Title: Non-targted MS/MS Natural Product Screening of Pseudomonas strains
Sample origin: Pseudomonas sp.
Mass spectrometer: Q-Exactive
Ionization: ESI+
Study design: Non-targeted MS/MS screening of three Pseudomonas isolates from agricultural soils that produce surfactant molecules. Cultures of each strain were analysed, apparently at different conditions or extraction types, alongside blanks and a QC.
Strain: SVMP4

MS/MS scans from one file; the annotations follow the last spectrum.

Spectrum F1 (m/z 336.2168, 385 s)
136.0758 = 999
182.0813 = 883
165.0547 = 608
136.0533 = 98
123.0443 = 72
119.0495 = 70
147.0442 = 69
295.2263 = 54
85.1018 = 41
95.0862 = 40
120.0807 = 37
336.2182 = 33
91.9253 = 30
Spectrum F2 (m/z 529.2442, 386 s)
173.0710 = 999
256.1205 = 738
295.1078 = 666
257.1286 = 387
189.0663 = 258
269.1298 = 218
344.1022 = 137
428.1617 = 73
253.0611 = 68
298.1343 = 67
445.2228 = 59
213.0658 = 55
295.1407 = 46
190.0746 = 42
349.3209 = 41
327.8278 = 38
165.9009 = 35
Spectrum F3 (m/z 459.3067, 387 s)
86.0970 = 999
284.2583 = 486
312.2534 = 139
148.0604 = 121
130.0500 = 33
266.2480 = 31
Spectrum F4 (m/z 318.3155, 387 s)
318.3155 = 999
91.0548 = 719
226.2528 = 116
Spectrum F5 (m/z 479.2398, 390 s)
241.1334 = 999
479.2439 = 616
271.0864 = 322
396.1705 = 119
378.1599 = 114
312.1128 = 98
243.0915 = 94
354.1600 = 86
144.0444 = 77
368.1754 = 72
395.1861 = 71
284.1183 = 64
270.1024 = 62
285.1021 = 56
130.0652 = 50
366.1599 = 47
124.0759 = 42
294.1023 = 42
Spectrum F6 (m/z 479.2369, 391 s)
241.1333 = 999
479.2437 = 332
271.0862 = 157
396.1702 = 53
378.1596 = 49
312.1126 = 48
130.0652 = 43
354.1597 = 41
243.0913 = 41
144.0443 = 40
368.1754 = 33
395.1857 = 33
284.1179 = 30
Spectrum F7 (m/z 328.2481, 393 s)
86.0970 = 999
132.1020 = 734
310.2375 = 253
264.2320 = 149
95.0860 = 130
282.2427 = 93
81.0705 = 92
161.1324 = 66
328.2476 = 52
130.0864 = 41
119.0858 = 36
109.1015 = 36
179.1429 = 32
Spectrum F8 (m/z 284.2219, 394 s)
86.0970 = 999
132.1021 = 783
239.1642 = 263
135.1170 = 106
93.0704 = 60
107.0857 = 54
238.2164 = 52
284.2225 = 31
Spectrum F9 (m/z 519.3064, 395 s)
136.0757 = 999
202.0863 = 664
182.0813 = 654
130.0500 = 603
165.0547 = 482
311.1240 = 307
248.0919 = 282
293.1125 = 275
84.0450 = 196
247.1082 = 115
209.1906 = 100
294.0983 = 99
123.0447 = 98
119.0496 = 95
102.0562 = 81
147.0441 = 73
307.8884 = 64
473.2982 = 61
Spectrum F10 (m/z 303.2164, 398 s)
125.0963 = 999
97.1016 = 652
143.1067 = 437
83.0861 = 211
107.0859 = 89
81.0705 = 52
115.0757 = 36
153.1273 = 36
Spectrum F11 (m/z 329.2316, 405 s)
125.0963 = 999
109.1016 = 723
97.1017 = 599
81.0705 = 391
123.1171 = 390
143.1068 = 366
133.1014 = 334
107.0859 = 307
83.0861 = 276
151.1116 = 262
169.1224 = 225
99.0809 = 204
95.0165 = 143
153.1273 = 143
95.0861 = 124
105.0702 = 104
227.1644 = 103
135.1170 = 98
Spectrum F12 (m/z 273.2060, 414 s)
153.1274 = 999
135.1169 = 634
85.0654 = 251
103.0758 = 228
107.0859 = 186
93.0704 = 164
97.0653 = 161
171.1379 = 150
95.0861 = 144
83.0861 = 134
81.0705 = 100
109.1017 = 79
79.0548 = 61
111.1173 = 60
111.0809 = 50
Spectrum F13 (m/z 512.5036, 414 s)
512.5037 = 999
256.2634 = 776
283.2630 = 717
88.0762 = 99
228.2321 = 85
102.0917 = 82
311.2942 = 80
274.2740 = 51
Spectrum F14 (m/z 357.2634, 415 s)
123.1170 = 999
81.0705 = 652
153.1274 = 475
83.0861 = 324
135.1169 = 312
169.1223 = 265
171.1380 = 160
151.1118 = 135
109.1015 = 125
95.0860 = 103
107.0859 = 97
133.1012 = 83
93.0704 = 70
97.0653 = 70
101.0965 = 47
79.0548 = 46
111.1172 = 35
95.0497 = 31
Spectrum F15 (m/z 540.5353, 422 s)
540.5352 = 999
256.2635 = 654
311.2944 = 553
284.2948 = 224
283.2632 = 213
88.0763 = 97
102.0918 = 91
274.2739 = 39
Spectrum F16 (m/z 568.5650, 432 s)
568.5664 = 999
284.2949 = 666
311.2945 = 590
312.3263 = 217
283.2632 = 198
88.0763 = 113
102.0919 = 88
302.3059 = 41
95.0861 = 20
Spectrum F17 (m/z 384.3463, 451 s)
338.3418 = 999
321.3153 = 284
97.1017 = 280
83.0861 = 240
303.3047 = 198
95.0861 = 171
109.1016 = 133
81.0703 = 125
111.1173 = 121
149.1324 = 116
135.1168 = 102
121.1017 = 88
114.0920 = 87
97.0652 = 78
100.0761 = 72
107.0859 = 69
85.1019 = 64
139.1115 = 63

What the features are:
F1 (336.2168): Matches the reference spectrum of C10:0 N-Acyl Tyrosine. Formula C19H29NO4, ion [M+H]+, structure CCCCCCCCCC(=O)NC(Cc1ccc(O)cc1)C(=O)O. Class: Carboxylic acids and derivatives.
Peak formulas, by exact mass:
  85.1018: C6H13+
  95.0862: C7H11+
  119.0495: C8H7O+
  120.0807: C8H10N+ phenylalanine immonium
  123.0443: C7H7O2+
  136.0758: C8H10NO+ tyrosine immonium
  147.0442: C9H7O2+
  165.0547: C9H9O3+
  182.0813: C9H12NO3+
  336.2182: C19H30NO4+ (precursor)
F2 (529.2442): No confident match or formula.
F3 (459.3067): C23H43N2O7+; most likely C23H42N2O7 as [M+H]+. No structure assigned.
Peak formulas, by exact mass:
  86.0970: C5H12N+
  148.0604: C5H10NO4+
  284.2583: C17H34NO2+
  312.2534: C18H34NO3+
F4 (318.3155): Composition C22H40N+; not identified further. Likely class: Benzene and substituted derivatives.
Peak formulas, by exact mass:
  91.0548: C7H7+
  226.2528: C15H32N+
  318.3155: C22H40N+ (precursor)
F5 (479.2398): No confident match or formula.
F6 (479.2369): Unassigned.
F7 (328.2481): Level 3: related to the [M+H]+ ion of 3-hydroxydecanoyl leucine, CCCCCCCC(O)CC(=O)NC(CC(C)C)C(=O)O, with +C2H2 (+26.0157 Da). So [M+H]+ of C18H33NO4. Reads as C2H2 more (two carbons and a double bond).
Peak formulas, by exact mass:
  81.0705: C6H9+
  86.0970: C5H12N+
  95.0860: C7H11+
  109.1015: C8H13+
  119.0858: C9H11+
  130.0864: C6H12NO2+
  132.1020: C6H14NO2+
  161.1324: C12H17+
  179.1429: C12H19O+
  264.2320: C17H30NO+
  282.2427: C17H32NO2+
  310.2375: C18H32NO3+
  328.2476: C18H34NO4+ (precursor)
F8 (284.2219): C16H30NO3+; most likely C16H29NO3 as [M+H]+. No structure assigned. Likely class: Carboxylic acids and derivatives.
Peak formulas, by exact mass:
  86.0970: C5H12N+
  93.0704: C7H9+
  107.0857: C8H11+
  132.1021: C6H14NO2+
  135.1170: C10H15+
  238.2164: C15H28NO+
  239.1642: C14H23O3+
  284.2225: C16H30NO3+ (precursor)
F9 (519.3064): C28H43N2O7+; most likely C28H42N2O7 as [M+H]+. No structure assigned. Likely class: Carboxylic acids and derivatives.
Peak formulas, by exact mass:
  84.0450: C4H6NO+
  119.0496: C8H7O+
  123.0447: C7H7O2+
  130.0500: C5H8NO3+
  136.0757: C8H10NO+
  147.0441: C9H7O2+
  165.0547: C9H9O3+
  182.0813: C9H12NO3+
  202.0863: C12H12NO2+
  209.1906: C14H25O+
  247.1082: C13H15N2O3+
  248.0919: C13H14NO4+
  294.0983: C14H16NO6+
  311.1240: C14H19N2O6+
F10 (303.2164): C16H31O5+; most likely C16H30O5 as [M+H]+. No structure assigned.
Possible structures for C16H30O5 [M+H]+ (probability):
  8-(8-hydroxyoctanoyloxy)octanoic acid, O=C(O)CCCCCCCOC(=O)CCCCCCCO, p=0.10
  something else, p=0.90
Peak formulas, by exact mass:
  81.0705: C6H9+
  83.0861: C6H11+
  97.1016: C7H13+
  107.0859: C8H11+
  125.0963: C8H13O+
  143.1067: C8H15O2+
F11 (329.2316): Composition C18H33O5+; not identified further.
Peak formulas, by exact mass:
  81.0705: C6H9+
  83.0861: C6H11+
  95.0861: C7H11+
  97.1017: C7H13+
  99.0809: C6H11O+
  105.0702: C8H9+
  107.0859: C8H11+
  109.1016: C8H13+
  123.1171: C9H15+
  125.0963: C8H13O+
  133.1014: C10H13+
  135.1170: C10H15+
  143.1068: C8H15O2+
  151.1116: C10H15O+
  153.1273: C10H17O+
  169.1224: C10H17O2+
  227.1644: C13H23O3+
F12 (273.2060): C15H29O4+; most likely C15H28O4 as [M+H]+. No structure assigned. Likely class: Fatty Acyls.
Possible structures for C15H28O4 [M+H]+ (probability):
  CCCCC(=O)OCCCCCCCCCC(=O)O (in silico), p=0.10
  3-pentanoyloxydecanoic acid, CCCCCCCC(CC(=O)O)OC(=O)CCCC, p=0.07
  something else, p=0.83
Peak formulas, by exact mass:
  79.0548: C6H7+
  81.0705: C6H9+
  83.0861: C6H11+
  85.0654: C5H9O+
  93.0704: C7H9+
  95.0861: C7H11+
  97.0653: C6H9O+
  103.0758: C5H11O2+
  107.0859: C8H11+
  109.1017: C8H13+
  111.0809: C7H11O+
  111.1173: C8H15+
  135.1169: C10H15+
  153.1274: C10H17O+
  171.1379: C10H19O2+
F13 (512.5036): Composition C32H66NO3+; not identified further.
Peak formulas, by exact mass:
  88.0762: C4H10NO+
  102.0917: C5H12NO+
  228.2321: C14H30NO+
  256.2634: C16H34NO+
  274.2740: C16H36NO2+
  283.2630: C18H35O2+
  311.2942: C20H39O2+
  512.5037: C32H66NO3+ (precursor)
F14 (357.2634): C20H37O5+; most likely C20H36O5 as [M+H]+. No structure assigned.
Peak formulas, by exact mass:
  79.0548: C6H7+
  81.0705: C6H9+
  83.0861: C6H11+
  93.0704: C7H9+
  95.0860: C7H11+
  97.0653: C6H9O+
  101.0965: C6H13O+
  107.0859: C8H11+
  109.1015: C8H13+
  123.1170: C9H15+
  133.1012: C10H13+
  135.1169: C10H15+
  151.1118: C10H15O+
  153.1274: C10H17O+
  169.1223: C10H17O2+
  171.1380: C10H19O2+
F15 (540.5353): Composition C34H70NO3+; not identified further.
Peak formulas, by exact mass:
  88.0763: C4H10NO+
  102.0918: C5H12NO+
  256.2635: C16H34NO+
  274.2739: C16H36NO2+
  283.2632: C18H35O2+
  284.2948: C18H38NO+
  311.2944: C20H39O2+
  540.5352: C34H70NO3+ (precursor)
F16 (568.5650): Composition C36H74NO3+; not identified further. Likely class: Fatty Acyls.
Peak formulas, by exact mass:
  283.2632: C18H35O2+
  284.2949: C18H38NO+
  302.3059: C18H40NO2+
  311.2945: C20H39O2+
  312.3263: C20H42NO+
  568.5664: C36H74NO3+ (precursor)
F17 (384.3463): C23H46NO3+; most likely C23H45NO3 as [M+H]+. No structure assigned.
Possible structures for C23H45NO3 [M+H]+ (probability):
  23-amino-23-oxotricosanoic acid, NC(=O)CCCCCCCCCCCCCCCCCCCCCC(=O)O, p=0.14
  something else, p=0.86
Peak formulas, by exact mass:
  81.0703: C6H9+
  83.0861: C6H11+
  85.1019: C6H13+
  95.0861: C7H11+
  97.0652: C6H9O+
  97.1017: C7H13+
  100.0761: C5H10NO+
  107.0859: C8H11+
  109.1016: C8H13+
  111.1173: C8H15+
  114.0920: C6H12NO+
  121.1017: C9H13+
  135.1168: C10H15+
  139.1115: C9H15O+
  149.1324: C11H17+
  303.3047: C22H39+
  321.3153: C22H41O+
  338.3418: C22H44NO+
